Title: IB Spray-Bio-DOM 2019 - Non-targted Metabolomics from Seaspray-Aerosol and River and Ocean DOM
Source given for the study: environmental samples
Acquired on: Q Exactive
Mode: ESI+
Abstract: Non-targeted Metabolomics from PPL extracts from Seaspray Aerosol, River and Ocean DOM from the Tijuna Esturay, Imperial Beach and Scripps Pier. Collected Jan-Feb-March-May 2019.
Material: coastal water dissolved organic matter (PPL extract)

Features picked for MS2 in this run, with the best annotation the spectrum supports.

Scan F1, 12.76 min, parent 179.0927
[81.045,9] (C4H5N2+ (loss of C4H6N2O))
[83.061,3]
[95.060,23] (C5H7N2+ (loss of C3H4N2O))
[96.056,7] (C4H6N3+ (loss of C4H5NO))
[97.040,6] (C4H5N2O+ (loss of C4H6N2))
[97.076,6] (C5H9N2+ (loss of C3H2N2O))
[110.071,6] (C5H8N3+ (loss of C3H3NO))
[111.055,4] (C5H7N2O+ (loss of C3H4N2))
[111.092,4] (C6H11N2+ (loss of C2N2O))
[120.056,5] (C6H6N3+ (loss of C2H5NO))
[121.076,4]
[122.071,4] (C6H8N3+ (loss of C2H3NO))
[124.087,3]
[136.087,7] (C7H10N3+ (loss of HNCO))
[137.082,100] (C6H9N4+ (loss of C2H2O))
[138.066,11] (C6H8N3O+ (loss of C2H3N))
[138.103,13]
[161.082,8] (C8H9N4+ (loss of H2O))
[162.103,7]
[179.093,24] (C8H11N4O+ (precursor))
-> The ion is C8H11N4O+.

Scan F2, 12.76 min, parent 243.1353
[120.056,7] (C6H6N3+)
[161.082,80] (C8H9N4+ (loss of C4H6N2))
[179.093,38]
[202.109,100] (C10H12N5+ (loss of C2H3N))
[220.120,85]
[243.136,19] (C12H15N6+ (precursor))
-> The ion is C12H15N6+. This ion alone may not settle the call.

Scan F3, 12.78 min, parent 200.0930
[109.040,24]
[118.040,72] (C6H4N3+ (loss of C4H6N2))
[120.056,4]
[122.072,4] (C6H8N3+ (loss of C4H2N2))
[132.056,12] (C7H6N3+ (loss of C3H4N2))
[133.064,16] (C7H7N3+•)
[136.051,79]
[159.067,100] (C8H7N4+ (loss of C2H3N))
[160.075,64] (C8H8N4+•)
[173.082,11] (C9H9N4+ (loss of HCN))
[177.077,7]
[200.093,64] (C10H10N5+ (precursor))
-> The ion is C10H10N5+.

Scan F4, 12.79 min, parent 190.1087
[80.050,16] (C5H6N+)
[81.045,5] (C4H5N2+)
[85.040,6]
[95.060,3]
[107.061,6] (C6H7N2+ (loss of C3H5N3))
[108.056,16] (C5H6N3+ (loss of C4H6N2))
[108.064,4]
[110.071,6] (C5H8N3+ (loss of C4H4N2))
[111.079,3]
[122.072,10] (C6H8N3+ (loss of C3H4N2))
[124.087,13] (C6H10N3+ (loss of C3H2N2))
[147.067,5] (C7H7N4+ (loss of C2H5N))
[148.074,5]
[148.087,10] (C8H10N3+ (loss of CH2N2))
[149.024,10]
[149.082,100] (C7H9N4+ (loss of C2H3N))
[150.090,10]
[163.098,7] (C8H11N4+ (loss of HCN))
[173.082,7] (C9H9N4+ (loss of NH3))
[190.108,37] (C9H12N5+ (precursor))
-> The ion is C9H12N5+.

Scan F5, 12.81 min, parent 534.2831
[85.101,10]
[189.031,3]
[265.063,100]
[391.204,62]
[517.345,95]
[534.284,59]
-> Not annotated.

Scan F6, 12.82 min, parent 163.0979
[81.045,27] (C4H5N2+ (loss of C4H6N2))
[82.053,21]
[95.061,11] (C5H7N2+ (loss of C3H4N2))
[97.076,12] (C5H9N2+ (loss of C3H2N2))
[121.076,3]
[122.071,100] (C6H8N3+ (loss of C2H3N))
[123.079,21] (C6H9N3+•)
[136.087,43] (C7H10N3+ (loss of HCN))
[140.082,11]
[163.098,85] (C8H11N4+ (precursor))
-> The ion is C8H11N4+.

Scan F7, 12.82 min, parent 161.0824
[79.029,14] (C4H3N2+ (loss of C4H6N2))
[93.045,17] (C5H5N2+ (loss of C3H4N2))
[107.061,4]
[120.056,100] (C6H6N3+ (loss of C2H3N))
[121.064,58] (C6H7N3+•)
[134.072,10] (C7H8N3+ (loss of HCN))
[138.066,23]
[161.082,77] (C8H9N4+ (precursor))
-> The ion is C8H9N4+.

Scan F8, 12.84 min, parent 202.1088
[79.029,8] (C4H3N2+)
[93.045,9] (C5H5N2+)
[120.056,27] (C6H6N3+ (loss of C4H6N2))
[121.064,6]
[134.071,5] (C7H8N3+ (loss of C3H4N2))
[138.066,4]
[161.082,100] (C8H9N4+ (loss of C2H3N))
[162.090,4]
[175.098,5] (C9H11N4+ (loss of HCN))
[179.093,15]
[202.109,36] (C10H12N5+ (precursor))
-> The ion is C10H12N5+.

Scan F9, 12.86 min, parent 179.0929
[81.045,10] (C4H5N2+ (loss of C4H6N2O))
[83.061,3]
[95.061,21] (C5H7N2+ (loss of C3H4N2O))
[96.056,8] (C4H6N3+ (loss of C4H5NO))
[97.040,5] (C4H5N2O+ (loss of C4H6N2))
[97.076,7] (C5H9N2+ (loss of C3H2N2O))
[110.072,6] (C5H8N3+ (loss of C3H3NO))
[111.056,5] (C5H7N2O+ (loss of C3H4N2))
[111.092,4] (C6H11N2+ (loss of C2N2O))
[120.056,6] (C6H6N3+ (loss of C2H5NO))
[121.076,4]
[122.071,5] (C6H8N3+ (loss of C2H3NO))
[124.087,4]
[136.087,7] (C7H10N3+ (loss of HNCO))
[137.082,100] (C6H9N4+ (loss of C2H2O))
[138.067,11] (C6H8N3O+ (loss of C2H3N))
[138.103,13]
[161.082,6] (C8H9N4+ (loss of H2O))
[162.103,7]
[179.093,25] (C8H11N4O+ (precursor))
-> The ion is C8H11N4O+.

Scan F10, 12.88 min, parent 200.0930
[90.977,15]
[109.040,22]
[118.040,62] (C6H4N3+ (loss of C4H6N2))
[120.056,3]
[132.056,12] (C7H6N3+ (loss of C3H4N2))
[133.064,13] (C7H7N3+•)
[136.051,76]
[158.964,4]
[159.067,100] (C8H7N4+ (loss of C2H3N))
[160.075,61] (C8H8N4+•)
[173.082,10] (C9H9N4+ (loss of HCN))
[177.078,7]
[200.093,67] (C10H10N5+ (precursor))
-> The ion is C10H10N5+.

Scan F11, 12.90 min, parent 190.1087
[80.050,13] (C5H6N+)
[81.045,5] (C4H5N2+)
[85.040,6]
[95.060,3]
[107.060,8] (C6H7N2+ (loss of C3H5N3))
[107.967,16]
[108.056,14] (C5H6N3+ (loss of C4H6N2))
[108.064,3]
[110.071,5] (C5H8N3+ (loss of C4H4N2))
[111.079,3]
[122.071,10] (C6H8N3+ (loss of C3H4N2))
[124.087,12] (C6H10N3+ (loss of C3H2N2))
[136.087,3]
[147.067,3]
[148.074,4]
[148.087,11] (C8H10N3+ (loss of CH2N2))
[149.024,9]
[149.082,100] (C7H9N4+ (loss of C2H3N))
[150.090,10]
[163.098,7] (C8H11N4+ (loss of HCN))
[173.082,8] (C9H9N4+ (loss of NH3))
[190.108,30] (C9H12N5+ (precursor))
-> The ion is C9H12N5+.

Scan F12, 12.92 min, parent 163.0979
[81.045,27] (C4H5N2+ (loss of C4H6N2))
[82.053,20]
[95.060,10] (C5H7N2+ (loss of C3H4N2))
[97.076,13] (C5H9N2+ (loss of C3H2N2))
[121.076,3]
[122.071,100] (C6H8N3+ (loss of C2H3N))
[123.079,21] (C6H9N3+•)
[136.087,44] (C7H10N3+ (loss of HCN))
[140.082,11]
[163.098,82] (C8H11N4+ (precursor))
-> The ion is C8H11N4+.

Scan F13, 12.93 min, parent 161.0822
[79.029,14] (C4H3N2+ (loss of C4H6N2))
[93.045,17] (C5H5N2+ (loss of C3H4N2))
[107.061,3]
[120.056,100] (C6H6N3+ (loss of C2H3N))
[121.064,58] (C6H7N3+•)
[134.071,11] (C7H8N3+ (loss of HCN))
[138.066,20]
[161.082,75] (C8H9N4+ (precursor))
-> The ion is C8H9N4+.

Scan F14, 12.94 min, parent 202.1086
[79.029,10] (C4H3N2+)
[93.045,9] (C5H5N2+)
[120.056,29] (C6H6N3+ (loss of C4H6N2))
[121.064,7]
[134.071,6] (C7H8N3+ (loss of C3H4N2))
[138.066,4]
[161.082,100] (C8H9N4+ (loss of C2H3N))
[162.090,4]
[175.098,5] (C9H11N4+ (loss of HCN))
[179.093,16]
[202.109,35] (C10H12N5+ (precursor))
-> The ion is C10H12N5+.

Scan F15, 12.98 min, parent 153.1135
[85.076,14] (C4H9N2+ (loss of C3H4N2))
[89.002,9]
[95.060,24] (C5H7N2+ (loss of C2H6N2))
[98.007,4]
[109.076,7] (C6H9N2+ (loss of CH4N2))
[110.071,26] (C5H8N3+ (loss of C2H5N))
[111.079,29]
[111.092,23] (C6H11N2+ (loss of CH2N2))
[112.018,6]
[112.087,100] (C5H10N3+ (loss of C2H3N))
[126.103,4] (C6H12N3+ (loss of HCN))
[136.087,38] (C7H10N3+ (loss of NH3))
[153.113,66] (C7H13N4+ (precursor))
-> The ion is C7H13N4+.

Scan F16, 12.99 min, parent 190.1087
[80.050,12] (C5H6N+)
[81.045,4] (C4H5N2+)
[85.040,7]
[107.060,8] (C6H7N2+ (loss of C3H5N3))
[107.967,29]
[108.056,14] (C5H6N3+ (loss of C4H6N2))
[108.063,3]
[110.071,5] (C5H8N3+ (loss of C4H4N2))
[111.079,5]
[122.071,10] (C6H8N3+ (loss of C3H4N2))
[124.087,12] (C6H10N3+ (loss of C3H2N2))
[147.066,3]
[148.074,6]
[148.086,10] (C8H10N3+ (loss of CH2N2))
[149.024,9]
[149.082,100] (C7H9N4+ (loss of C2H3N))
[150.090,9]
[163.098,9] (C8H11N4+ (loss of HCN))
[173.082,8] (C9H9N4+ (loss of NH3))
[190.108,31] (C9H12N5+ (precursor))
-> The ion is C9H12N5+.

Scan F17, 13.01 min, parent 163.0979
[81.045,27] (C4H5N2+ (loss of C4H6N2))
[82.053,20]
[95.060,12] (C5H7N2+ (loss of C3H4N2))
[97.076,13] (C5H9N2+ (loss of C3H2N2))
[120.056,3]
[121.076,4]
[122.071,100] (C6H8N3+ (loss of C2H3N))
[123.079,21] (C6H9N3+•)
[136.087,41] (C7H10N3+ (loss of HCN))
[140.082,11]
[163.098,84] (C8H11N4+ (precursor))
-> The ion is C8H11N4+.

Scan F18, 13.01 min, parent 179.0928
[81.045,6] (C4H5N2+ (loss of C4H6N2O))
[83.061,4] (C4H7N2+ (loss of C4H4N2O))
[95.060,25] (C5H7N2+ (loss of C3H4N2O))
[96.056,7] (C4H6N3+ (loss of C4H5NO))
[97.040,6] (C4H5N2O+ (loss of C4H6N2))
[97.076,9] (C5H9N2+ (loss of C3H2N2O))
[110.071,7] (C5H8N3+ (loss of C3H3NO))
[111.056,5] (C5H7N2O+ (loss of C3H4N2))
[111.092,5] (C6H11N2+ (loss of C2N2O))
[120.056,5] (C6H6N3+ (loss of C2H5NO))
[121.076,6] (C7H9N2+ (loss of CH2N2O))
[122.071,4]
[124.087,4] (C6H10N3+ (loss of C2HNO))
[136.087,9] (C7H10N3+ (loss of HNCO))
[137.082,100] (C6H9N4+ (loss of C2H2O))
[138.067,15] (C6H8N3O+ (loss of C2H3N))
[138.103,21]
[155.975,4]
[161.082,6] (C8H9N4+ (loss of H2O))
[162.103,11]
[179.093,28] (C8H11N4O+ (precursor))
-> The ion is C8H11N4O+.

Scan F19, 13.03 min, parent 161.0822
[79.029,15] (C4H3N2+ (loss of C4H6N2))
[93.045,17] (C5H5N2+ (loss of C3H4N2))
[120.056,100] (C6H6N3+ (loss of C2H3N))
[121.064,54] (C6H7N3+•)
[134.072,10] (C7H8N3+ (loss of HCN))
[138.066,22]
[161.082,76] (C8H9N4+ (precursor))
-> The ion is C8H9N4+.

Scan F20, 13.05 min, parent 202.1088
[79.029,9] (C4H3N2+)
[93.045,10] (C5H5N2+)
[120.056,24] (C6H6N3+ (loss of C4H6N2))
[121.064,6]
[134.072,6] (C7H8N3+ (loss of C3H4N2))
[161.082,100] (C8H9N4+ (loss of C2H3N))
[162.090,5]
[175.098,5] (C9H11N4+ (loss of HCN))
[179.093,15]
[202.109,40] (C10H12N5+ (precursor))
-> The ion is C10H12N5+.
